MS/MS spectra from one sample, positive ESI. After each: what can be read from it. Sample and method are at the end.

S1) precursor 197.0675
- 55.9383:1.4
- 69.0339:1.5
- 80.9480:3.9
- 82.9451:1.1
- 85.0286:10.8 <C4H5O2+>
- 98.0601:1.2
- 106.9921:3.8
- 125.0029:3.7
- 126.9563:1.1
- 127.0392:3.6
- 127.9793:1.3
- 139.0395:1.4
- 140.0459:37.8 <C5H6N3O2+ (loss of C2H3NO)>
- 141.0492:1.3
- 145.0499:3.7
- 158.0031:3.0
- 158.0559:6.2 <C5H8N3O3+ (loss of C2HN)>
- 160.8293:1.1
- 174.9852:3.7
- 176.0140:1.9
- 197.0675:100.0 <precursor>
Annotation?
Likely formula C7H8N4O3 ([M+H]+, ion C7H9N4O3+). Likely class: Imidazopyrimidines. (p = 0.94). Observed at 0.9 min.
Structure candidates for C7H8N4O3 [M+H]+, most likely first: 1,7-dimethyluric acid, Cn1c(=O)[nH]c2[nH]c(=O)n(C)c2c1=O, p=0.39; 1,3-dimethyluric acid, Cn1c(=O)c2[nH]c(=O)[nH]c2n(C)c1=O, p=0.05; 1,9-dimethyluric acid, Cn1c(=O)[nH]c2c([nH]c(=O)n2C)c1=O, p=0.04; something else, p=0.52

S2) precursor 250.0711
- 93.0749:5.7
- 107.0030:5.7
- 152.9135:6.1
- 155.8083:5.4
- 158.0604:6.4 <C10H8NO+ (loss of C2H4O4)>
- 184.0762:5.7
- 186.0554:100.0 <C11H8NO2+ (loss of CH2O2 + H2O)>
- 187.0588:11.2
- 189.9536:5.2
- 204.0657:25.8 <C11H10NO3+ (loss of CH2O2)>
- 214.0503:56.3 <C12H8NO3+ (loss of 2 H2O)>
- 215.0534:7.8
- 232.0608:63.6 <C12H10NO4+ (loss of H2O)>
- 233.0640:11.7
- 233.9087:5.8
- 250.0710:42.5 <precursor>
What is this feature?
Likely formula C12H11NO5 ([M+H]+, ion C12H12NO5+). (p = 0.96). Observed at 1.0 min.
Structure candidates for C12H11NO5 [M+H]+, most likely first: 2,3-dihydroxy-3-(4-oxo-1H-quinolin-8-yl)propanoic acid, O=C(O)C(O)C(O)c1cccc2c(=O)cc[nH]c12, p=0.28; something else, p=0.72

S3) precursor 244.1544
- 60.0812:4.0
- 72.8781:3.1
- 83.0494:11.6 <C5H7O+>
- 85.0285:100.0 <C4H5O2+>
- 113.9639:8.0
- 139.0768:2.4
- 185.0812:23.4 <C9H13O4+ (loss of C3H9N)>
- 191.0197:2.9
- 224.0585:3.1
- 234.9733:3.7
- 244.1542:24.5 <precursor>
What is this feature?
[M+H]+ of CAR 5:1, C12H21NO4 (rule-based lipid annotation). Double-bond position and branching are not determined. Observed at 1.3 min.

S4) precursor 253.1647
- 59.0497:12.6 <C3H7O+>
- 87.0443:4.3 <C4H7O2+>
- 87.1092:3.4
- 89.0598:100.0 <C4H9O2+>
- 90.0633:5.4
- 90.9767:3.3
- 91.8891:5.6
- 133.0864:23.5 <C6H13O3+>
- 151.0968:3.1
- 173.9236:3.1
- 177.1132:4.6 <C8H17O4+ (loss of C3H8O2)>
- 202.2424:3.1
Annotation?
Likely formula C11H24O6 ([M+H]+, ion C11H25O6+). Likely class: Organooxygen compounds. (p = 0.97). Observed at 1.9 min.
Structure candidates for C11H24O6 [M+H]+, most likely first: CC(CO)OCCOCCOCCOCCO (in silico), p=0.11; something else, p=0.89

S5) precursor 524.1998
- 51.0105:4.9
- 88.0394:10.3 <C3H6NO2+>
- 96.0444:8.0 <C5H6NO+>
- 102.0552:14.9 <C4H8NO2+>
- 107.0544:5.8
- 114.0945:5.9
- 115.0332:6.5
- 120.0810:81.0 <C8H10N+>
- 124.0399:19.4 <C6H6NO2+>
- 127.0508:13.5 <C5H7N2O2+>
- 141.0663:48.2 <C6H9N2O2+>
- 159.0764:83.0 <C6H11N2O3+>
- 166.0864:100.0 <C9H12NO2+>
- 167.0899:13.3
- 173.0564:11.2 <C6H9N2O4+>
- 187.0717:73.4 <C7H11N2O4+>
- 190.9815:7.0
- 227.0295:7.6 <C8H7N2O6+>
- 236.8799:6.4
- 244.0935:10.0 <C9H14N3O5+>
- 271.2697:6.5
- 280.9217:6.2
- 281.1147:12.3
- 337.7343:6.1
- 338.1352:11.0 <C15H20N3O6+>
- 341.1078:10.0
- 359.1211:28.2 <C13H19N4O8+>
- 384.0072:8.6
- 387.0009:7.0
- 425.2589:8.9
- 454.8827:7.4
- 492.8632:7.2
- 512.8780:7.1
What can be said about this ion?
Likely formula C22H29N5O10 ([M+H]+, ion C22H30N5O10+). Likely class: Polypeptides. (p = 0.96). Observed at 2.0 min.

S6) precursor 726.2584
- 70.0291:7.9 <C3H4NO+>
- 84.0445:13.6 <C4H6NO+>
- 88.0394:24.2 <C3H6NO2+>
- 102.0551:37.4 <C4H8NO2+>
- 120.0812:50.9 <C8H10N+>
- 127.0505:16.4 <C5H7N2O2+>
- 130.0504:18.2 <C5H8NO3+>
- 141.0663:16.6 <C6H9N2O2+>
- 145.0612:13.8 <C5H9N2O3+>
- 157.0609:9.4 <C6H9N2O3+>
- 159.0763:23.5 <C6H11N2O3+>
- 166.0864:57.6 <C9H12NO2+>
- 167.0455:5.6 <C7H7N2O3+>
- 167.0899:5.4
- 169.0610:12.8 <C7H9N2O3+>
- 170.0451:18.7 <C7H8NO4+>
- 173.0561:8.6 <C6H9N2O4+>
- 175.0716:29.7 <C6H11N2O4+>
- 185.0561:61.8 <C7H9N2O4+>
- 187.0718:100.0 <C7H11N2O4+>
- 197.0562:14.9 <C8H9N2O4+>
- 203.0668:12.8 <C7H11N2O5+>
- 214.0826:5.5 <C8H12N3O4+>
- 242.0774:56.0 <C9H12N3O5+>
- 243.0813:5.9
- 244.0931:22.0 <C9H14N3O5+>
- 256.0927:7.7 <C10H14N3O5+>
- 260.0880:13.4 <C9H14N3O6+>
- 274.1038:6.0 <C10H16N3O6+>
- 284.0878:15.6 <C11H14N3O6+>
- 302.0984:6.5 <C11H16N3O7+>
- 341.1093:7.4
- 359.1201:8.3 <C13H19N4O8+>
- 361.1349:6.2
- 371.1201:7.9
- 389.1303:12.6
What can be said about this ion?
Likely formula C29H39N7O15 ([M+H]+, ion C29H40N7O15+). (p = 0.95). Observed at 2.1 min.

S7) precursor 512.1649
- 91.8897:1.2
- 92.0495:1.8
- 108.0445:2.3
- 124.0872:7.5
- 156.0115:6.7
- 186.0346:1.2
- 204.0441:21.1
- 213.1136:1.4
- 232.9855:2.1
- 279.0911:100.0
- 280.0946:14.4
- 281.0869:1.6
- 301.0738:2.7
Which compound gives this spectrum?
Unknown. Observed at 2.3 min.

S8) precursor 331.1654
- 144.9693:3.6
- 147.8429:3.5
- 150.0036:3.4
- 224.1074:6.8 <C15H14NO+>
- 225.1116:4.4 <C12H17O4+>
- 230.0291:5.2
- 239.1179:21.3 <C15H15N2O+ (loss of C3H8O3)>
- 253.1342:4.8 <C16H17N2O+ (loss of C2H6O3)>
- 254.1176:100.0 <C16H16NO2+ (loss of C2H7NO2)>
- 255.1210:13.1
- 268.1344:4.4 <C17H18NO2+ (loss of CH5NO2)>
- 282.1125:15.9 <C17H16NO3+ (loss of CH7NO)>
- 283.1153:5.8
- 296.1284:11.7 <C18H18NO3+ (loss of H2O + NH3)>
- 299.1390:14.3 <C17H19N2O3+ (loss of CH4O)>
- 314.1388:4.3 <C18H20NO4+ (loss of NH3)>
- 331.1648:26.1 <precursor>
Annotation?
Likely formula C18H22N2O4 ([M+H]+, ion C18H23N2O4+). (p = 0.80). Observed at 2.4 min.

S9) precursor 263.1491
- 59.0496:1.1
- 67.0546:1.3
- 79.0544:10.7 <C6H7+>
- 81.0701:18.3 <C6H9+>
- 82.0733:1.4
- 95.0856:22.2 <C7H11+>
- 96.0889:1.9
- 101.0235:3.2
- 105.0701:9.7 <C8H9+>
- 106.0733:1.5
- 113.0596:1.4
- 123.0807:100.0 <C8H11O+>
- 124.0841:9.8
- 133.0653:1.5
- 141.0914:23.9 <C8H13O2+>
- 142.0948:3.0
- 151.0756:43.1 <C9H11O2+>
- 152.0789:5.7
- 169.0861:19.6 <C9H13O3+ (loss of C3H10O3)>
- 170.0897:2.5
- 177.0916:1.5
- 187.0969:27.8 <C9H15O4+ (loss of C3H8O2)>
- 188.1003:3.3
- 209.1172:2.8
- 227.1279:48.9 <C12H19O4+ (loss of 2 H2O)>
- 228.1313:6.1
Identity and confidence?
Likely formula C12H22O6 ([M+H]+, ion C12H23O6+). (p = 0.99). Observed at 2.5 min.

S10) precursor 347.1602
- 80.9480:16.6
- 82.9451:9.1
- 90.9766:8.8
- 138.0554:23.6 <C7H8NO2+>
- 143.0977:8.2
- 157.9081:8.7
- 164.0708:26.6 <C9H10NO2+>
- 166.0501:34.5 <C8H8NO3+>
- 182.0817:26.5 <C9H12NO3+>
- 203.0647:8.5
- 226.0860:33.8 <C14H12NO2+>
- 227.1173:10.3 <C14H15N2O+>
- 240.1022:10.1 <C15H14NO2+>
- 241.0968:22.1 <C14H13N2O2+>
- 242.0998:8.3
- 255.1127:33.5 <C15H15N2O2+ (loss of C3H8O3)>
- 258.1127:14.2 <C15H16NO3+ (loss of C3H7NO2)>
- 268.0969:22.5 <C16H14NO3+ (loss of C2H9NO2)>
- 269.0922:25.5 <C15H13N2O3+ (loss of C3H10O2)>
- 273.1237:99.9 <C15H17N2O3+ (loss of C3H6O2)>
- 274.1075:25.8 <C15H16NO4+ (loss of C3H7NO)>
- 274.1263:18.1
- 283.1078:17.5 <C16H15N2O3+ (loss of C2H8O2)>
- 286.1074:11.4 <C16H16NO4+ (loss of C2H7NO)>
- 287.0873:9.4
- 287.1025:39.0 <C15H15N2O4+ (loss of C3H8O)>
- 288.1064:14.5
- 301.1189:47.9 <C16H17N2O4+ (loss of C2H6O)>
- 302.1231:16.7
- 311.1026:13.3
- 315.1338:96.0 <C17H19N2O4+ (loss of CH4O)>
- 316.1368:20.5
- 319.1296:16.1 <C16H19N2O5+ (loss of C2H4)>
- 329.1124:11.6
- 329.1506:26.4 <C18H21N2O4+ (loss of H2O)>
- 347.1595:100.0 <precursor>
Best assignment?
Likely formula C18H22N2O5 ([M+H]+, ion C18H23N2O5+). (p = 0.70). Observed at 2.6 min.

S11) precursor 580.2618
- 84.0444:6.9 <C4H6NO+>
- 86.0601:11.7 <C4H8NO+>
- 88.0394:13.5 <C3H6NO2+>
- 91.8885:5.5
- 101.0109:4.1
- 102.0550:4.3 <C4H8NO2+>
- 120.0810:100.0 <C8H10N+>
- 121.0844:11.6
- 141.0660:4.8 <C6H9N2O2+>
- 165.8575:4.2
- 169.0611:9.0 <C7H9N2O3+>
- 235.1078:12.7 <C12H15N2O3+>
- 279.1701:11.3 <C15H23N2O3+>
- 284.0877:9.9 <C11H14N3O6+>
- 291.1630:4.6
- 326.3795:4.9
- 403.1628:5.4 <C19H23N4O6+>
- 415.0174:4.8
- 455.6685:5.2
Which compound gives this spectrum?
Likely formula C26H37N5O10 ([M+H]+, ion C26H38N5O10+). Likely class: Polypeptides. (p = 0.96). Observed at 2.8 min.
Structure candidates for C26H37N5O10 [M+H]+, most likely first: CC(C)CC(NC(=O)C(Cc1ccccc1)NC(=O)C(CC(=O)O)NC(=O)CNC(=O)C(N)CCC(=O)O)C(=O)O (in silico), p=0.06; CCC(C)C(NC(=O)C(Cc1ccccc1)NC(=O)C(CC(=O)O)NC(=O)CNC(=O)C(N)CCC(=O)O)C(=O)O (in silico), p=0.04; something else, p=0.90

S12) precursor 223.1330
- 57.0340:5.3 <C3H5O+>
- 83.0494:3.0
- 89.0597:3.0
- 93.0700:10.3 <C7H9+>
- 107.0856:3.1
- 109.0650:5.9 <C7H9O+>
- 113.9639:16.9
- 114.9484:3.3
- 121.1014:17.6 <C9H13+>
- 122.1048:2.9
- 123.0807:3.8
- 124.0876:3.4
- 125.0601:5.0 <C7H9O2+ (loss of C6H10O)>
- 127.0758:3.8
- 133.0653:6.2 <C9H9O+ (loss of C4H10O2)>
- 137.0603:5.0 <C8H9O2+ (loss of C5H10O)>
- 137.9647:8.1
- 141.9588:13.7
- 145.1015:7.8 <C11H13+ (loss of C2H6O3)>
- 149.0235:4.6
- 149.0964:4.4 <C10H13O+ (loss of C3H6O2)>
- 155.9749:10.8
- 156.9827:7.1
- 159.9460:3.0
- 159.9693:9.2
- 163.1118:100.0 <C11H15O+ (loss of C2H4O2)>
- 164.1154:12.7
- 165.0550:7.5 <C9H9O3+ (loss of C4H10)>
- 177.9567:8.1
- 181.1226:52.6 <C11H17O2+ (loss of C2H2O)>
- 182.1262:5.1
- 187.1117:3.8
- 200.9732:10.5
- 205.1227:66.2 <C13H17O2+ (loss of H2O)>
- 206.1263:8.8
- 223.1333:9.8 <precursor>
Annotation?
Likely formula C13H18O3 ([M+H]+, ion C13H19O3+). (p = 0.93). Observed at 3.0 min.

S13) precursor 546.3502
- 59.0497:30.3 <C3H7O+>
- 72.9341:4.9
- 84.0197:4.0
- 87.0441:7.9 <C4H7O2+>
- 89.0598:33.4 <C4H9O2+>
- 91.8884:6.4
- 103.0391:100.0 <C4H7O3+>
- 103.0755:4.8 <C5H11O2+>
- 117.0549:24.5 <C5H9O3+>
- 131.0713:4.6 <C6H11O3+>
- 133.0863:18.3 <C6H13O3+>
- 147.0654:6.4 <C6H11O4+>
- 147.1017:15.3 <C7H15O3+>
- 216.9234:5.5
- 217.0814:5.2
- 335.2217:15.5
- 336.2263:4.6
- 351.1927:4.9
- 446.7244:4.4
- 470.1687:5.5
What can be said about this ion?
Likely formula C24H48O12 ([M+NH4]+, ion C24H52NO12+). (p = 0.93). Observed at 3.2 min.
Structure candidates for C24H48O12 [M+NH4]+, most likely first: CC(C)(C)OC(=O)COCCOCCOCCOCCOCCOCCOCCOCCOCCO, p=0.16; COCCOCCOCCOCCOCCOCCOCCOCCOCCOCC(=O)OC(C)C (in silico), p=0.05; something else, p=0.79

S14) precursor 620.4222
- 59.0496:16.5 <C3H7O+>
- 87.0442:16.5 <C4H7O2+>
- 89.0598:100.0 <C4H9O2+>
- 91.8897:3.5
- 101.0597:4.1 <C5H9O2+>
- 103.0755:13.3 <C5H11O2+>
- 112.0069:3.1
- 130.0346:2.9
- 133.0862:52.4 <C6H13O3+>
- 134.0899:5.6
- 137.8972:2.8
- 139.9154:2.7
- 147.1020:11.5 <C7H15O3+>
- 152.8168:2.9
- 164.1235:3.1
- 177.1126:12.3 <C8H17O4+>
- 191.1282:4.9 <C9H19O4+>
- 221.1134:2.6
- 232.1440:2.7
- 239.2033:3.0
- 255.9432:2.8
- 393.9307:3.0
- 474.0635:3.1
- 554.4645:2.9
Best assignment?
Likely formula C28H58O13 ([M+NH4]+, ion C28H62NO13+). Likely class: Organooxygen compounds. (p = 0.94). Observed at 3.2 min.

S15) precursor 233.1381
- 55.0548:1.1
- 57.0340:3.5
- 59.0496:9.7 <C3H7O+>
- 62.9951:1.1
- 67.0546:1.2
- 69.0702:6.8 <C5H9+>
- 81.0701:1.1
- 87.0442:6.2 <C4H7O2+>
- 88.0213:1.2
- 91.8884:2.9
- 93.0698:1.2
- 97.0649:4.8 <C6H9O+>
- 97.1012:1.2
- 101.0598:81.0 <C5H9O2+>
- 102.0631:5.7
- 109.1013:2.4
- 111.0805:1.1
- 115.0392:9.1 <C5H7O3+>
- 125.0963:1.2
- 129.0549:100.0 <C6H9O3+>
- 130.0583:5.1
- 133.1017:1.2
- 139.1121:2.9
- 147.0650:1.0
- 157.1225:1.2
- 164.9207:1.3
- 187.7796:1.1
- 215.1069:1.5
- 215.1282:10.9 <C11H19O4+ (loss of H2O)>
- 216.1318:1.2
What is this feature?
Likely formula C11H20O5 ([M+H]+, ion C11H21O5+). (p = 0.99). Observed at 3.3 min.

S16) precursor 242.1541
- 70.0654:2.2
- 72.0811:7.9 <C4H10N+>
- 91.8881:1.0
- 98.0601:1.2
- 107.0857:1.2
- 165.0700:1.6
- 167.0857:100.0 <C13H11+ (loss of C3H9NO)>
- 168.0891:14.5
- 181.1226:1.9
- 196.1702:2.4
- 224.1645:13.4
- 225.1683:2.1
- 227.1279:3.1
Best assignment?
Ion formula C16H20NO+; adduct and structure open. Likely class: Benzene and substituted derivatives. (p = 1.00). Observed at 3.4 min.

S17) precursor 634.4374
- 55.0548:1.9
- 59.0496:31.4 <C3H7O+>
- 73.0287:4.1 <C3H5O2+>
- 73.0651:2.9
- 87.0441:9.9 <C4H7O2+>
- 89.0598:100.0 <C4H9O2+>
- 90.0631:4.5
- 91.8900:2.1
- 101.0599:6.9 <C5H9O2+>
- 103.0755:18.0 <C5H11O2+>
- 117.0910:3.3
- 121.1300:2.3
- 131.0710:2.5
- 133.0862:52.0 <C6H13O3+>
- 134.0897:2.6
- 145.0869:2.0
- 147.1019:15.4 <C7H15O3+>
- 158.9645:2.7
- 177.1124:7.4 <C8H17O4+>
- 188.8056:2.5
- 191.1281:5.6 <C9H19O4+>
- 226.9509:2.2
- 232.8151:2.4
- 329.0912:2.1
- 455.3678:2.3
- 461.3492:2.1
- 508.2755:2.0
- 522.0371:2.4
What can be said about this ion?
Likely formula C29H60O13 ([M+NH4]+, ion C29H64NO13+). Likely class: Organooxygen compounds. (p = 0.93). Observed at 3.4 min.

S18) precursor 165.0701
- 84.9598:2.1
- 141.0702:0.9
- 151.0542:0.8
- 152.0622:64.8 <C12H8+•>
- 165.0701:100.0 <precursor>
What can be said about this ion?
Ion formula C13H9+; adduct and structure open. (p = 0.96). Observed at 3.4 min.
Structure candidates for C13H10O [M+H-H2O]+, most likely first: Benzophenone, O=C(c1ccccc1)c1ccccc1, p=0.22; Xanthene, c1ccc2c(c1)Cc1ccccc1O2, p=0.05; Fluorenol, OC1c2ccccc2-c2ccccc21, p=0.05; 2-[(E)-non-1-en-3,5,7-triynyl]-2,3-dihydrofuran, CC#CC#CC#CC=CC1CC=CO1, p=0.04; something else, p=0.64

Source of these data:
Source: Homo sapiens
Acquired on: Q Exactive
Study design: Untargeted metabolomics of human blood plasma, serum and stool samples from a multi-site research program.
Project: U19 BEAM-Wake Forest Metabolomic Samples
